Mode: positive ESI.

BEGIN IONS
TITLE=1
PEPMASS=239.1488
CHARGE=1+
239.1525 10
234.0648 6
223.1363 2
223.0948 4
221.0824 2
217.9595 5
217.0612 3
216.0543 28
203.0949 3
198.0438 4
195.1257 6
194.9441 5
188.0623 5
181.0522 4
179.0732 2
177.1122 4 C8H17O4+ (C2H6O2 lost)
163.0777 3
151.0986 5
140.0482 2
135.0815 2
134.0911 4
133.0860 43 C6H13O3+
129.0563 3
123.0822 3
111.0457 3
109.0663 2
107.0718 3
101.0611 4
99.0456 3
97.0664 2
95.0870 3
95.0499 4
90.0646 5
89.0602 100 C4H9O2+
87.0456 2
84.9603 11
END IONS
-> The ion is C10H23O6+. May be an in-source fragment. Confidence 0.98. Eluted at 67 s.

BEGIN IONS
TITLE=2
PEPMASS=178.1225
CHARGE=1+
178.1224 100 C11H16NO+ (precursor)
175.0293 2
174.9847 12
172.9540 1
161.0977 1
161.0616 5
155.9768 3
151.1128 1
151.0773 3
147.0458 8
137.0976 1
137.0601 5
137.0187 1
136.1133 1
136.0733 7
135.0818 1
133.1025 3
133.0661 3
133.0295 1
123.0817 2
121.0661 3
120.0540 4
119.0871 3
119.0493 48 C8H7O+ (C3H9N lost)
113.9649 1
109.0663 3
107.0869 1
105.0713 3
99.0818 3
98.9853 1
97.0660 1
95.0869 3
93.0710 1
91.0547 16 C7H7+ (C4H9NO lost)
88.0226 2
81.0712 4
END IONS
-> The ion is C11H16NO+. Confidence 1.00. Eluted at 69 s.

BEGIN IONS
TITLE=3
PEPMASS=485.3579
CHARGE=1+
485.3584 93 C26H49N2O6+ (precursor)
385.2700 6 C20H37N2O5+
345.2383 1
324.2177 1
303.1996 2
302.1963 13 C15H28NO5+
202.1074 6 C9H16NO4+
185.1730 4
184.1695 39 C11H22NO+
162.0763 2
141.0715 3
140.0682 28
128.1071 7 C7H14NO+
123.1169 7 C9H15+
103.0950 5
102.0918 100 C5H12NO+
84.0814 7 C5H10N+
81.0704 2
END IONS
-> C26H49N2O6+; most likely C26H48N2O6 as [M+H]+. No structure assigned. Confidence 0.96. Eluted at 72 s.
Ranked candidates for C26H48N2O6 [M+H]+: 49% CC1(C)CC(OC(=O)CCC(=O)OC2CC(C)(C)N(CCO)C(C)(C)C2)CC(C)(C)N1CCO; 5% CCON1C(C)(C)CC(OC(=O)CCC(=O)OC2CC(C)(C)N(OCC)C(C)(C)C2)CC1(C)C; 46% other

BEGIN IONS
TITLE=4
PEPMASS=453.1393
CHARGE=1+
372.2622 7
332.1804 3
327.2070 10
291.0862 19 C15H15O6+
273.0782 3
266.7938 2
225.1125 5 C12H17O4+
165.0546 22 C9H9O3+
153.0564 3
151.0399 2
147.0459 13
140.0702 13
140.0444 10
139.0390 100 C7H7O3+
133.0869 4
130.8260 2
127.0404 4
124.0485 2
123.0443 52 C7H7O2+
117.0776 2
97.0297 9
97.0240 2
89.0611 2
85.0298 16
END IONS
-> C21H25O11+; most likely C21H24O11 as [M+H]+. No structure assigned. Confidence 0.96. Eluted at 85 s.
Ranked candidates for C21H24O11 [M+H]+: 50% Catechin 7-O-glucopyranoside, OCC1OC(Oc2cc(O)c3c(c2)OC(c2ccc(O)c(O)c2)C(O)C3)C(O)C(O)C1O; 17% Catechin-5-O-glucoside, OCC1OC(Oc2cc(O)cc3c2CC(O)C(c2ccc(O)c(O)c2)O3)C(O)C(O)C1O; 7% Catechin 4'-O-glucopyranoside, OCC1OC(Oc2ccc(C3Oc4cc(O)cc(O)c4CC3O)cc2O)C(O)C(O)C1O; 5% Catechin 3'-glucoside, OCC1OC(Oc2cc(C3Oc4cc(O)cc(O)c4CC3O)ccc2O)C(O)C(O)C1O; 21% other

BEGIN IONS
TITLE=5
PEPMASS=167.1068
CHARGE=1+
167.1066 38 C10H15O2+ (precursor)
151.0755 12 C9H11O2+ (CH4 lost)
149.0962 27 C10H13O+ (H2O lost)
149.0600 8
141.0546 47
139.9823 16
133.0651 6 C9H9O+ (CH6O lost)
131.0856 18 C10H11+ (2 H2O lost)
126.0314 7
125.0962 23
125.0602 13 C7H9O2+ (C3H6 lost)
124.0855 6
123.0807 37
121.1015 36 C9H13+ (CH2O2 lost)
121.0653 11 C8H9O+ (C2H6O lost)
120.9808 6
120.0814 6
116.9665 19
111.0445 11 C6H7O2+ (C4H8 lost)
110.0697 6
109.0651 100 C7H9O+ (C3H6O lost)
109.0288 14 C6H5O2+ (C4H10 lost)
107.0859 61 C8H11+ (C2H4O2 lost)
105.0703 13 C8H9+ (C2H6O2 lost)
102.9707 14
99.0447 6 C5H7O2+ (C5H8 lost)
97.1017 10 C7H13+ (C3H2O2 lost)
97.0652 9 C6H9O+ (C4H6O lost)
95.0860 19 C7H11+ (C3H4O2 lost)
95.0496 11 C6H7O+ (C4H8O lost)
93.0704 18 C7H9+ (C3H6O2 lost)
91.0547 13 C7H7+ (C3H8O2 lost)
85.0654 29 C5H9O+ (C5H6O lost)
84.9603 61
81.0705 35 C6H9+ (C4H6O2 lost)
79.0549 20 C6H7+ (C4H8O2 lost)
END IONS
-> C10H15O2+; most likely C10H14O2 as [M+H]+. No structure assigned. Confidence 0.91. Eluted at 87 s.

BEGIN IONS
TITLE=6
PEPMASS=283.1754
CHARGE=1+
283.1755 6 C12H27O7+ (precursor)
266.1448 2
265.1409 9
257.0689 2
239.1487 4 C10H23O6+ (C2H4O lost)
239.0592 2
225.1091 3
202.1073 6
195.1226 2 C8H19O5+ (C4H8O2 lost)
177.1122 10 C8H17O4+
165.0489 1
163.0518 1
151.0963 1 C6H15O4+
134.0894 4
133.0860 49 C6H13O3+
107.0707 2
99.0446 2
90.0635 6
89.0603 100 C4H9O2+
87.0446 2 C4H7O2+
END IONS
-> Level 2: Hexaethylene glycol | C12H26O7 | [M+H]+ | OCCOCCOCCOCCOCCOCCO. Eluted at 91 s.

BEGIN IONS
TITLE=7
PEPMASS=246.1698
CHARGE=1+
246.1704 24 C12H24NO4+ (precursor)
228.1623 10
211.0985 5
191.0619 12
185.1187 6
184.1071 11
183.1017 100 C10H15O3+ (C2H9NO lost)
178.9884 5
167.1068 25 C10H15O2+ (C2H9NO2 lost)
165.0911 40 C10H13O2+ (C2H11NO2 lost)
160.9766 4
153.0199 4
151.0762 9 C9H11O2+ (C3H13NO2 lost)
150.9934 5
149.0976 5
147.0817 4
139.1131 4
129.0912 99 C7H13O2+
127.0763 8 C7H11O2+
125.0608 4 C7H9O2+
124.0872 71
123.1183 4
123.0817 5
123.0456 5
109.0660 5
106.0867 56
105.0709 4 C8H9+
99.0452 5
97.0658 6 C6H9O+
95.0869 13
95.0505 10
93.0710 5
86.0978 11
85.0661 14
85.0296 10
81.0710 10
END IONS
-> The ion is C12H24NO4+. Confidence 0.99. Eluted at 91 s.

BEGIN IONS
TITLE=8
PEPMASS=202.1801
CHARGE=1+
202.1801 100 C11H24NO2+ (precursor)
184.1051 6
183.1014 7
169.0858 7
167.1092 4
166.0965 4
165.0928 4
155.1087 5
146.1174 13
141.0924 4
139.9837 4
137.0974 2
127.0770 4
125.0611 5
124.1219 7
124.0850 2
123.1171 52 C9H15+ (C2H9NO2 lost)
123.0821 5
111.0456 5
109.1022 2
109.0664 10
107.0865 3 C8H11+ (C3H13NO2 lost)
105.0714 2
102.0918 18
101.0611 5
100.0488 4
99.0816 3
99.0444 17 C5H7O2+
97.0652 7 C6H9O+
95.0863 9 C7H11+
93.0712 3
86.0610 3
85.0653 10 C5H9O+
83.0868 4
81.0705 21 C6H9+
79.0554 2
END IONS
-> The ion is C11H24NO2+. Confidence 1.00. Eluted at 92 s.

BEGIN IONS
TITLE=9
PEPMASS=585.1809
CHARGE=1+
447.3615 1
366.2709 1
292.0895 11
291.0861 53 C15H15O6+
273.0788 2
271.0851 4
235.0634 1
207.0679 5
205.0522 1
181.0515 1
169.0513 2
166.0594 2
165.0546 22 C9H9O3+
163.0405 2
151.0405 2
147.0441 11 C9H7O2+
140.0424 8
139.0390 100 C7H7O3+
127.0399 1
124.0488 2
123.0443 40 C7H7O2+
115.0399 2
97.0295 2
85.0295 1
END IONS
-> The ion is C26H33O15+. Confidence 1.00. Eluted at 93 s.

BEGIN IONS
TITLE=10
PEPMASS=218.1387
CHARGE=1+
215.0611 1
201.1147 2
195.9458 2
194.9435 6
184.1050 13
183.1016 100 C10H15O3+ (H2O + NH3 lost)
172.1355 2
171.1589 1
166.0944 3
165.0911 22 C10H13O2+ (2 H2O + NH3 lost)
156.1122 1
155.1066 14 C9H15O2+ (CH5NO2 lost)
147.0822 2
141.0911 5 C8H13O2+ (C2H7NO2 lost)
137.0962 7 C9H13O+ (CH7NO3 lost)
127.0755 7 C7H11O2+ (C3H9NO2 lost)
125.0599 4 C7H9O2+ (C3H11NO2 lost)
123.0806 6
119.0856 3
100.0488 2
99.0445 29 C5H7O2+
97.0662 2
95.0860 3
95.0506 1
93.0704 2
86.0613 2
85.0659 1
81.0706 2
END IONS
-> C10H20NO4+; most likely C10H16O4 as [M+NH4]+. No structure assigned. Confidence 0.99. Eluted at 94 s.
Ranked candidates for C10H16O4 [M+NH4]+: 18% 6,9-dioxo-decanoic acid, CC(=O)CCC(=O)CCCCC(=O)O; 82% other

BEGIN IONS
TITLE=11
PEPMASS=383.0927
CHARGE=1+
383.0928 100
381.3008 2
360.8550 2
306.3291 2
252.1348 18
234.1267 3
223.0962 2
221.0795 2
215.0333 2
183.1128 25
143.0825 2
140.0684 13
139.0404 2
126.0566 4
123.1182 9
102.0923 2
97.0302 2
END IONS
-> No confident match or formula. Eluted at 94 s.

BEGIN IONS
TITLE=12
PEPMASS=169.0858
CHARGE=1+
169.0859 25 C9H13O3+ (precursor)
155.0341 4
154.0261 4
153.0907 5
151.0754 29 C9H11O2+ (H2O lost)
143.0703 4
142.0580 6
141.0909 5 C8H13O2+ (CO lost)
141.0547 72 C7H9O3+ (C2H4 lost)
133.0649 5 C9H9O+ (2 H2O lost)
127.0757 5 C7H11O2+ (C2H2O lost)
126.0314 14 C6H6O3+•
125.0961 3
125.0599 16 C7H9O2+ (C2H4O lost)
124.0842 12
124.0758 5
123.0807 100
113.0601 5 C6H9O2+ (C3H4O lost)
111.0808 3
111.0444 23 C6H7O2+ (C3H6O lost)
111.0085 3
110.0681 4
109.0652 44 C7H9O+ (C2H4O2 lost)
109.0288 25 C6H5O2+ (C3H8O lost)
107.0860 8 C8H11+ (CH2O3 lost)
105.0703 16 C8H9+ (CH2O2 + H2O lost)
97.0654 11 C6H9O+ (C3H4O2 lost)
96.0894 5
95.0860 54 C7H11+ (C2H2O3 lost)
95.0498 7 C6H7O+ (C3H6O2 lost)
93.0704 5 C7H9+ (C2H4O3 lost)
89.0715 4
83.0498 3
81.0705 26 C6H9+ (C3H4O3 lost)
81.0341 5 C5H5O+ (C4H8O2 lost)
79.0549 17 C6H7+ (C3H6O3 lost)
END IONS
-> The ion is C9H13O3+. Confidence 1.00. Eluted at 94 s.

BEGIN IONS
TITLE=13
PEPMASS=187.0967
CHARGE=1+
187.0965 9 C9H15O4+ (precursor)
181.9508 4
170.0914 2
169.0859 18 C9H13O3+ (H2O lost)
165.9835 2
163.9401 6
155.0341 5
152.0805 3
151.0754 34 C9H11O2+ (2 H2O lost)
142.1227 12
141.0910 13 C8H13O2+ (CH2O2 lost)
133.0660 3
129.0914 3
128.9508 4
128.1072 7
127.0755 3
127.0406 4
125.0612 3
124.0839 11
123.9454 3
123.0806 100
115.0393 40 C5H7O3+ (C4H8O lost)
109.0651 6 C7H9O+ (C2H6O3 lost)
107.0869 3
105.9362 3
105.0703 12 C8H9+ (CH6O4 lost)
99.0819 3
97.0655 3
96.0902 3
95.0860 35 C7H11+ (C2H4O4 lost)
90.9491 3
88.0220 6
87.0445 8 C4H7O2+
83.0867 2
81.0705 16 C6H9+
79.0548 10 C6H7+
END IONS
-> The ion is C9H15O4+. Confidence 1.00. Eluted at 94 s.

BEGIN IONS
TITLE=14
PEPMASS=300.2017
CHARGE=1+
285.1802 1
284.1783 8
283.1750 50 C12H27O7+ (NH3 lost)
239.1486 3
195.1228 4
178.1156 2
177.1121 18
151.0964 2
134.0894 5
133.0860 60 C6H13O3+
107.0707 2
102.0918 2
90.0636 5
89.0603 100 C4H9O2+
87.0447 2
END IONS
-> C12H26O7, seen as [M+NH4]+; assigned to Hexaethylene glycol, OCCOCCOCCOCCOCCOCCO. Confidence 0.94. Eluted at 97 s.
Ranked candidates for C12H26O7 [M+NH4]+: 94% Hexaethylene glycol, OCCOCCOCCOCCOCCOCCO; 6% other

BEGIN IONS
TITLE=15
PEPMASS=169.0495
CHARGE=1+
169.0494 58 C8H9O4+ (precursor)
155.0338 5 C7H7O4+ (CH2 lost)
154.0258 5
153.0905 3
151.0754 11
142.0579 9
141.0906 3
141.0546 100 C7H9O3+ (CO lost)
139.0389 2
127.0754 3
127.0402 2
126.0313 19 C6H6O3+•
125.0596 3
124.0839 2
123.1168 5
123.0807 17
111.0807 2
111.0444 17 C6H7O2+ (C2H2O2 lost)
111.0080 4 C5H3O3+ (C3H6O lost)
110.0684 2
110.0319 3
109.1015 2
109.0651 28
109.0287 34 C6H5O2+ (C2H4O2 lost)
107.0858 5
105.0703 4
99.0445 2
98.0369 2
97.0652 2
95.0860 10
95.0495 3
89.0714 3
83.0496 4
81.0705 12 C6H9+ (C2O4 lost)
81.0341 7 C5H5O+ (C3H4O3 lost)
79.0549 5 C6H7+ (C2H2O4 lost)
END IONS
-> C8H9O4+; most likely C8H8O4 as [M+H]+. No structure assigned. Confidence 0.97. Eluted at 99 s.
Ranked candidates for C8H8O4 [M+H]+: 18% 2,6-Dimethoxyquinone, COC1=CC(=O)C=C(OC)C1=O; 14% 2,5-Dimethoxy-1,4-benzoquinone, COC1=CC(=O)C(OC)=CC1=O; 5% 4,5-dimethoxycyclohexa-3,5-diene-1,2-dione, COC1=CC(=O)C(=O)C=C1OC; 4% 3,5-dimethoxycyclohexa-3,5-diene-1,2-dione, COC1=CC(=O)C(=O)C(OC)=C1; 59% other

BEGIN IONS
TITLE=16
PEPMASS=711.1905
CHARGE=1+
428.1130 7
427.1018 19 C22H19O9+
411.1115 7
410.0952 10
409.0914 30 C22H17O8+
303.0868 3
302.0779 3
301.0709 19 C16H13O6+
299.0586 7
292.0932 7
291.0862 41 C15H15O6+
289.0706 32 C15H13O6+
287.0550 30 C15H11O6+
283.0598 10 C16H11O5+
275.0552 24 C14H11O6+
271.0594 29 C15H11O5+
261.0786 3
259.0598 18 C14H11O5+
257.0481 5
248.0672 6
247.0599 43 C13H11O5+
245.0469 5
243.0666 4 C14H11O4+
233.0480 6
205.0517 3
191.0360 3
165.0547 11 C9H9O3+
164.0438 5
163.0389 46 C9H7O3+
151.0411 18
140.0440 5
139.0390 77 C7H7O3+
135.0443 26 C8H7O2+
128.0440 7
127.0392 100 C6H7O3+
123.0443 38 C7H7O2+
END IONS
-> C35H35O16+; most likely C35H34O16 as [M+H]+. No structure assigned. Likely class: Flavonoids. Confidence 0.98. Eluted at 101 s.
Ranked candidates for C35H34O16 [M+H]+: 16% Oc1cc(O)c2c(c1)OC(c1ccc(O)c(O)c1)C(OC1OCC(O)C(O)C1O)C2c1c(O)cc(O)c2c1OC(c1ccc(O)c(O)c1)C(O)C2 (in silico); 6% Oc1cc(O)c2c(c1)OC(c1ccc(O)c(O)c1)C(O)C2c1c(OC2OCC(O)C(O)C2O)cc(O)c2c1OC(c1ccc(O)c(O)c1)C(O)C2; 78% other

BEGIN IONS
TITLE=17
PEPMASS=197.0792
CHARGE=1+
197.0821 94 C10H13O4+ (precursor)
182.0574 38 C9H10O4+•
181.0860 48
179.1063 55
179.0706 42 C10H11O3+ (H2O lost)
174.9851 26
163.0774 28
161.0959 28
155.0702 33 C8H11O3+ (C2H2O lost)
153.0908 46 C9H13O2+ (CO2 lost)
151.1136 35
151.0754 31 C9H11O2+ (CH2O2 lost)
151.0392 100 C8H7O3+ (C2H6O lost)
140.0469 74 C7H8O3+•
139.0758 69 C8H11O2+ (C2H2O2 lost)
137.0978 40
137.0599 52 C8H9O2+ (C2H4O2 lost)
135.0803 54 C9H11O+ (CH2O3 lost)
133.1014 35
125.0599 36 C7H9O2+ (C3H4O2 lost)
125.0027 27
123.1172 74
123.0808 36
123.0443 72 C7H7O2+ (C3H6O2 lost)
121.0651 31 C8H9O+ (C2H4O3 lost)
111.0809 55 C7H11O+ (C3H2O3 lost)
109.1017 39 C8H13+ (C2O4 lost)
109.0652 66 C7H9O+ (C3H4O3 lost)
107.0857 38 C8H11+ (C2H2O4 lost)
99.0445 47 C5H7O2+ (C5H6O2 lost)
97.0652 40 C6H9O+
95.0861 41 C7H11+
95.0497 94 C6H7O+
93.0705 66 C7H9+
85.0297 24
81.0705 62 C6H9+
END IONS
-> The ion is C10H13O4+. Confidence 0.92. Eluted at 104 s.

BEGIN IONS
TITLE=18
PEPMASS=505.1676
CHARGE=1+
505.1677 62 C23H30NaO11+ (precursor)
369.1183 1
344.0749 1
326.1137 5
325.1041 16 C17H18NaO5+
295.0956 1 C16H16NaO4+
294.0889 2
291.0892 1
204.0562 9
203.0526 100 C6H12NaO6+
185.0807 12
181.0520 4
153.0559 1
139.0407 5
138.0641 1
137.0599 15 C8H9O2+
123.0450 1
END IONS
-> Tentative: Hovetrichoside A (C23H30O11, [M+Na]+), c1cc(O)c(OC)cc1C(CO)C(OC1OC(CO)C(O)C(O)C1O)c1ccc(O)c(OC)c1, or a close isomer. Eluted at 105 s.

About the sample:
Listed for the study as a whole: Homo sapiens, environmental samples
MS platform: Orbitrap (Q-Exactive)
Preparation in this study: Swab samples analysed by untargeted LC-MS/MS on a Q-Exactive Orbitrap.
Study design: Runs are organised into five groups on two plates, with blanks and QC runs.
Material: swab
MassIVE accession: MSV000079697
